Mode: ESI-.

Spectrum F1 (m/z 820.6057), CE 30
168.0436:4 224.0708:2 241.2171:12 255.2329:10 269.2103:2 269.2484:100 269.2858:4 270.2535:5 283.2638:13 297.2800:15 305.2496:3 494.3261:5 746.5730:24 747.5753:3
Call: [M+CH3COO]- of PC 17:0_17:0, C42H84NO8P (rule-based lipid annotation). RT 15.0 min.

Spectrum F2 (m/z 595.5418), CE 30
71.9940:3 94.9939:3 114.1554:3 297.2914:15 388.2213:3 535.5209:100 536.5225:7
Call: Likely formula C34H68N2O2 ([M+CH3COO]-, ion C36H71N2O4-). Estimated probability 0.93. RT 15.0 min.
Possible structures for C34H68N2O2 [M+CH3COO]- (probability): N-[2-(hexadecanoylamino)ethyl]hexadecanamide, CCCCCCCCCCCCCCCC(=O)NCCNC(=O)CCCCCCCCCCCCCCC, p=0.18; N-[1-(hexadecanoylamino)ethyl]hexadecanamide, CCCCCCCCCCCCCCCC(=O)NC(C)NC(=O)CCCCCCCCCCCCCCC, p=0.05; not listed, p=0.77

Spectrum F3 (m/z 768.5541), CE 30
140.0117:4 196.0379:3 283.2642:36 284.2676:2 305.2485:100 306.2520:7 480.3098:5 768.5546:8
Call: Head-group and chain ions give phosphatidylethanolamine: PE 18:0_20:3, C43H80NO8P, [M-H]-. RT 15.0 min.

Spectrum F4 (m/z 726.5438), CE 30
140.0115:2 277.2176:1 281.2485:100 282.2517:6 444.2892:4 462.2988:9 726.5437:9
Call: Composition C41H77NO7P-; not identified further. Class: Glycerophospholipids. Estimated probability 1.00. RT 15.0 min.

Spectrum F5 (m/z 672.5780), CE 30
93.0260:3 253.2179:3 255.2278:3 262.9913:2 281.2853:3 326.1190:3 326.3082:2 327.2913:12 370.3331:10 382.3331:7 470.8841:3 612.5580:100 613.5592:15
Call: Likely formula C37H75NO5 ([M+CH3COO]-, ion C39H78NO7-). Class: Sphingolipids. Estimated probability 0.98. RT 15.0 min.

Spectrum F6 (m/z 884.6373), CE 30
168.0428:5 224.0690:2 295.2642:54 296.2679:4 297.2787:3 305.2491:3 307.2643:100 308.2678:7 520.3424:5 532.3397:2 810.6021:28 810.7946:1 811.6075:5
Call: [M+CH3COO]- of PC 19:1_20:2, C47H88NO8P (rule-based lipid annotation). RT 15.1 min.

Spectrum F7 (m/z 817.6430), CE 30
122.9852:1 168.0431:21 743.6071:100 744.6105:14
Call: [M+CH3COO]- of SM 38:1;O2, C43H87N2O6P. Estimated probability 0.98. RT 15.1 min.

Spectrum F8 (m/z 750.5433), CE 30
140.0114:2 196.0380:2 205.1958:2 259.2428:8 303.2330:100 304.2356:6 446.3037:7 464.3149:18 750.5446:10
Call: Composition C43H77NO7P-; not identified further. Class: Glycerophospholipids. Estimated probability 1.00. RT 15.1 min.

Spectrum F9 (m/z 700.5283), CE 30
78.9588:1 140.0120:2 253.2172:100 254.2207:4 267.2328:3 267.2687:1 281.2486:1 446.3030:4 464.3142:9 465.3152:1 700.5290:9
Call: Likely formula C39H76NO7P ([M-H]-, ion C39H75NO7P-). Estimated probability 1.00. RT 15.1 min.

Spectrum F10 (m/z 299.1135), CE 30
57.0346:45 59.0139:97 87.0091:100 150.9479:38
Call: Composition C14H19O7-; not identified further. Estimated probability 0.93. RT 15.2 min.

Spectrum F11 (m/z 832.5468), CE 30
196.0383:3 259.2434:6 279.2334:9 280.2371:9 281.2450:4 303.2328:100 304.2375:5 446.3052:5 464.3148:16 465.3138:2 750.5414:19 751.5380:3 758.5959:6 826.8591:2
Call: Unknown. RT 15.2 min.

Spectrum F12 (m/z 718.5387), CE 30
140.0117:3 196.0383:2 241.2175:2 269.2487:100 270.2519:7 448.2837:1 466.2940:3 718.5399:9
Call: phosphatidylethanolamine; PE 17:0_17:0; C39H78NO8P; [M-H]-. RT 15.2 min.

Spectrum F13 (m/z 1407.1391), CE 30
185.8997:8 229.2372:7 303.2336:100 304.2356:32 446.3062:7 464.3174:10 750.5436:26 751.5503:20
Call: No confident match or formula. RT 15.2 min.

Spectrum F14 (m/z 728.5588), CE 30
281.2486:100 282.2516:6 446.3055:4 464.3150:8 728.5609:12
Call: Likely formula C41H80NO7P ([M-H]-, ion C41H79NO7P-). Class: Glycerophospholipids. Estimated probability 0.99. RT 15.2 min.

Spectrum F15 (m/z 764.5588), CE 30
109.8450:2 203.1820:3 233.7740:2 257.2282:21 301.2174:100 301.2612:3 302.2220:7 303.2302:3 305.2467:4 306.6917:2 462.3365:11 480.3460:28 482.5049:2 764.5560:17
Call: Best ion formula, uncertain: C44H79NO7P-. RT 15.2 min.

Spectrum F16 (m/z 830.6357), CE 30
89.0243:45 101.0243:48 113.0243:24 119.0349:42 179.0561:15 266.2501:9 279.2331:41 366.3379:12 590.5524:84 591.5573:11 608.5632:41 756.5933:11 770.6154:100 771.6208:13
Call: Likely formula C44H85NO9 ([M+CH3COO]-, ion C46H88NO11-). Class: Fatty Acyls. Estimated probability 0.98. RT 15.3 min.

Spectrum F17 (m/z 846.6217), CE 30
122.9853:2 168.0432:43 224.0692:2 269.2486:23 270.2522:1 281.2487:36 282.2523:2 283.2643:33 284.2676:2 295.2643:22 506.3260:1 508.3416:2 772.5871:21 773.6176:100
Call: Level 3: PC 36:1 | C44H86NO8P | [M+CH3COO]-. RT 15.3 min.

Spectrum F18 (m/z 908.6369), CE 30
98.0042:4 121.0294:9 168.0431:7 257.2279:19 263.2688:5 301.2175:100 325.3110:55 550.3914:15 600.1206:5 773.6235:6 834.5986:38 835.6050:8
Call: Head-group and chain ions give phosphatidylcholine: PC 20:5_21:0, C49H88NO8P, [M+CH3COO]-. RT 15.3 min.

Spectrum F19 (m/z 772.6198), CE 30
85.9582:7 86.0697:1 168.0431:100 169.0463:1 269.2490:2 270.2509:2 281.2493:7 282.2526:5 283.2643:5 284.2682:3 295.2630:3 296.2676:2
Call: Unassigned. RT 15.4 min.

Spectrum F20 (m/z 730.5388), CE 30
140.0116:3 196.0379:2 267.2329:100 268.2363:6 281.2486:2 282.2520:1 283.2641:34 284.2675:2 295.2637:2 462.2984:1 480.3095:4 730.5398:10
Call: Level 3: PE 17:1_18:0 | C40H78NO8P | [M-H]-. RT 15.4 min.

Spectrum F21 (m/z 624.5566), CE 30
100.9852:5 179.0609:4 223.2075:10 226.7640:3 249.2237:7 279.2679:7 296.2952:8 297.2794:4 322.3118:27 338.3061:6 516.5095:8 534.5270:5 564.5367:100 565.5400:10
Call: Likely formula C36H71NO3 ([M+CH3COO]-, ion C38H74NO5-). Class: Sphingolipids. Estimated probability 0.98. RT 15.4 min.

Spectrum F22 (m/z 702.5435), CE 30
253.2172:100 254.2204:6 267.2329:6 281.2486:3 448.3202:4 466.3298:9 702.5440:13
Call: Composition C39H77NO7P-; not identified further. Estimated probability 1.00. RT 15.4 min.

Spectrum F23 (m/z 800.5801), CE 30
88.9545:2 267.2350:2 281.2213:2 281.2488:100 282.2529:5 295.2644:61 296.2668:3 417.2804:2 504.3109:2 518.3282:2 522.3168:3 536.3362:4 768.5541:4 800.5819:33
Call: Likely formula C44H84NO9P ([M-H]-, ion C44H83NO9P-). Class: Glycerophospholipids. Estimated probability 0.93. RT 15.4 min.

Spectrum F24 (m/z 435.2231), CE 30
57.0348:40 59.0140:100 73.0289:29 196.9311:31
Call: Composition C20H35O10-; not identified further. Estimated probability 0.93. RT 15.4 min.

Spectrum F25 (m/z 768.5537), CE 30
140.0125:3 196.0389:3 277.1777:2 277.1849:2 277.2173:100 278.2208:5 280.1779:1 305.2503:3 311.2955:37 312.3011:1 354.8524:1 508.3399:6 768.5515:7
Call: [M-H]- of PE 18:3_20:0, C43H80NO8P (rule-based lipid annotation). RT 15.5 min.

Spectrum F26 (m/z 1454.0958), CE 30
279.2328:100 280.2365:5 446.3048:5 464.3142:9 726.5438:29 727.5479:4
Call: Composition C82H155N2O14P2-; not identified further. Another ion of the same compound would help confirm this. Estimated probability 0.97. RT 15.5 min.

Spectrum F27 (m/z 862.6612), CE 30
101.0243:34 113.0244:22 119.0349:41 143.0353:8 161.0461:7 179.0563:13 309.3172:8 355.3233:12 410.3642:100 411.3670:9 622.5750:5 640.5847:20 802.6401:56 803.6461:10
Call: Likely formula C45H89NO10 ([M+CH3COO]-, ion C47H92NO12-). Class: Fatty Acyls. Estimated probability 0.96. RT 15.5 min.

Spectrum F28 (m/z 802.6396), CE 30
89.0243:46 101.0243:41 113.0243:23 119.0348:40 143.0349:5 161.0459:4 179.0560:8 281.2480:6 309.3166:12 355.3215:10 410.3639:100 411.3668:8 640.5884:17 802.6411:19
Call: [M-H]- of HexCer 39:0;O4, C45H89NO10. Estimated probability 0.97. RT 15.5 min.

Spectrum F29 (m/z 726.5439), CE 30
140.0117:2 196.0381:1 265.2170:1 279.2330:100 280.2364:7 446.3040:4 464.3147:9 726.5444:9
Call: Likely formula C41H78NO7P ([M-H]-, ion C41H77NO7P-). Estimated probability 1.00. RT 15.5 min.

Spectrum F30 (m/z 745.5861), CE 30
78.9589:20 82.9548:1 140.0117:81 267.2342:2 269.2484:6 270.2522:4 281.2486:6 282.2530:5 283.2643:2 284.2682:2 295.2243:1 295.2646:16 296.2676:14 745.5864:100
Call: [M-H]- of PE-Cer 39:1;O3, C41H83N2O7P. Estimated probability 0.95. RT 15.6 min.

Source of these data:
Species: Caenorhabditis elegans
Acquired on: Thermo Orbitrap ID-X Tribrid
Preparation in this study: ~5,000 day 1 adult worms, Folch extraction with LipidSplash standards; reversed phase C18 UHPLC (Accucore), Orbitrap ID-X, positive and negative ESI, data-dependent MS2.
Sample metadata: medium: NGM plates with OP50, 51 mM NaCl; genotype: wild type; time: day 1 adult; material: whole worms (day 1 adults); method: negative mode lipidomics, C18
Data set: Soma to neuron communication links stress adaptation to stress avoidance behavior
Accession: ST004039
